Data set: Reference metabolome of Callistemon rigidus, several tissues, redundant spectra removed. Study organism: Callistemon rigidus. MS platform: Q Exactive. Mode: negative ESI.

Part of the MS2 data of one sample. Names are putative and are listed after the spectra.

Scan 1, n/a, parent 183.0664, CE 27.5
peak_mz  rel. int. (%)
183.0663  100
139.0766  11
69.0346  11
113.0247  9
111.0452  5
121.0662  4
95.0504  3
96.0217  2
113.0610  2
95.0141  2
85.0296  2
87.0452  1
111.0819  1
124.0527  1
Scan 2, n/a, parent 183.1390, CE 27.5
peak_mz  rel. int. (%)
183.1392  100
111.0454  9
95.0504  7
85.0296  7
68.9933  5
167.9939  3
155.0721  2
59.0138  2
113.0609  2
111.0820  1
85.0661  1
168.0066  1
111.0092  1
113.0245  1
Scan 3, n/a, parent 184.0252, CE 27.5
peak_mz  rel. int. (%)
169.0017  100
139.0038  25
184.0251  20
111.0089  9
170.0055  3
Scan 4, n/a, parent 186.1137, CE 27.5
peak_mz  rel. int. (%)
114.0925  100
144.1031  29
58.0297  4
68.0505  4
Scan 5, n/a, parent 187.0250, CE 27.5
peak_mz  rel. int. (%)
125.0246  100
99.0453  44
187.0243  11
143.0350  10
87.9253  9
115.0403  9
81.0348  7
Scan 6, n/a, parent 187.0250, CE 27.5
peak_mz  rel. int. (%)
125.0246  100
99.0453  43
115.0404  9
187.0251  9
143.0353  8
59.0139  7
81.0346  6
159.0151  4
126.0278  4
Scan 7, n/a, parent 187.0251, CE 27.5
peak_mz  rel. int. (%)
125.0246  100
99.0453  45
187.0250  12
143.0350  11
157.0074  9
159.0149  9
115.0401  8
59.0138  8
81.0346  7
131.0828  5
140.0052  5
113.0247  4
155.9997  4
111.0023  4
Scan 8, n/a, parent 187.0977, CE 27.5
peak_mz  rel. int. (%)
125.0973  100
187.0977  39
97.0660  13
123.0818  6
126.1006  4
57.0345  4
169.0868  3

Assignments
1 (183.0664): C9H11O4-; most likely C9H12O4 as [M-H]-. No structure assigned.
Assigned peaks: 69.0346 = C4H5O-; 85.0296 = C4H5O2- (C5H6O2 lost); 87.0452 = C4H7O2- (C5H4O2 lost); 95.0141 = C5H3O2- (C4H8O2 lost); 95.0504 = C6H7O- (C3H4O3 lost); 96.0217 = C5H4O2-•; 111.0452 = C6H7O2- (C3H4O2 lost); 111.0819 = C7H11O- (C2O3 lost); 113.0247 = C5H5O3- (C4H6O lost); 113.0610 = C6H9O2- (C3H2O2 lost); 121.0662 = C8H9O- (CH2O3 lost); 139.0766 = C8H11O2- (CO2 lost); 183.0663 = C9H11O4- (precursor)
Chance of each structure for C9H12O4 [M-H]-: 4-butanoyl-3-hydroxy-2-methyl-2H-furan-5-one, CCCC(=O)C1=C(O)C(C)OC1=O, p=0.31; Asperochrin B, CC1C=C(CC(=O)C(C)O)C(=O)O1, p=0.05; CC(C)C(O)=C1C(=O)CC(O)C1=O, p=0.03; something else, p=0.61
2 (183.1390): C11H19O2-; most likely C11H20O2 as [M-H]-. No structure assigned. Estimated probability 0.92.
Assigned peaks: 59.0138 = C2H3O2-; 85.0296 = C4H5O2- (C7H14 lost); 85.0661 = C5H9O- (C6H10O lost); 95.0504 = C6H7O- (C5H12O lost); 111.0454 = C6H7O2- (C5H12 lost); 111.0820 = C7H11O- (C4H8O lost); 113.0609 = C6H9O2- (C5H10 lost); 183.1392 = C11H19O2- (precursor)
3 (184.0252): C7H6NO5-; most likely C7H7NO5 as [M-H]-. No structure assigned.
Assigned peaks: 111.0089 = C5H3O3- (C2H3NO2 lost); 184.0251 = C7H6NO5- (precursor)
Chance of each structure for C7H7NO5 [M-H]-: 2-methoxy-5-nitrobenzene-1,4-diol, COc1cc(O)c([N+](=O)[O-])cc1O, p=0.06; 4-methoxy-5-nitrobenzene-1,2-diol, COc1cc(O)c(O)cc1[N+](=O)[O-], p=0.06; COc1c(O)ccc([N+](=O)[O-])c1O (in silico), p=0.03; something else, p=0.85
4 (186.1137): C9H16NO3-; most likely C9H17NO3 as [M-H]-. No structure assigned. Class: Carboxylic acids and derivatives.
Assigned peaks: 58.0297 = C2H4NO-; 114.0925 = C6H12NO- (C3H4O2 lost); 144.1031 = C7H14NO2- (C2H2O lost)
Chance of each structure for C9H17NO3 [M-H]-: 3-[acetyl(butyl)amino]propanoic acid, CCCCN(CCC(=O)O)C(C)=O, p=0.49; something else, p=0.51
5 (187.0250): C7H7O6-; most likely C7H8O6 as [M-H]-. No structure assigned.
Assigned peaks: 81.0348 = C5H5O-; 99.0453 = C5H7O2- (C2O4 lost); 115.0403 = C5H7O3- (C2O3 lost); 125.0246 = C6H5O3- (CH2O3 lost); 143.0350 = C6H7O4- (CO2 lost); 187.0243 = C7H7O6- (precursor)
6 (187.0250): C7H7O6-; most likely C7H8O6 as [M-H]-. No structure assigned.
Assigned peaks: 59.0139 = C2H3O2-; 81.0346 = C5H5O-; 99.0453 = C5H7O2- (C2O4 lost); 115.0404 = C5H7O3- (C2O3 lost); 125.0246 = C6H5O3- (CH2O3 lost); 143.0353 = C6H7O4- (CO2 lost); 187.0251 = C7H7O6- (precursor)
7 (187.0251): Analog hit: Citric acid | O=C(O)CC(O)(CC(=O)O)C(=O)O | [M-H-H2O]- | delta +14.0157 | +CH2. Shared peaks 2, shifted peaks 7. Ion formula C7H7O6-. Treat the relationship as a lead only.
Assigned peaks: 81.0346 = C5H5O-; 99.0453 = C5H7O2- (C2O4 lost); 113.0247 = C5H5O3- (C2H2O3 lost); 115.0401 = C5H7O3- (C2O3 lost); 125.0246 = C6H5O3- (CH2O3 lost); 143.0350 = C6H7O4- (CO2 lost); 187.0250 = C7H7O6- (precursor)
8 (187.0977): Azelaic acid, C9H16O4, [M-H]-, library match (level 2). SMILES OC(=O)CCCCCCCC(=O)O In shorthand, FA 9:1;O2. Belongs to Lipids and lipid-like molecules > Fatty Acyls.
Assigned peaks: 57.0345 = C3H5O-; 97.0660 = C6H9O- (C3H6O3 lost); 123.0818 = C8H11O- (CH2O2 + H2O lost); 125.0973 = C8H13O- (CH2O3 lost); 169.0868 = C9H13O3- (H2O lost); 187.0977 = C9H15O4- (precursor)
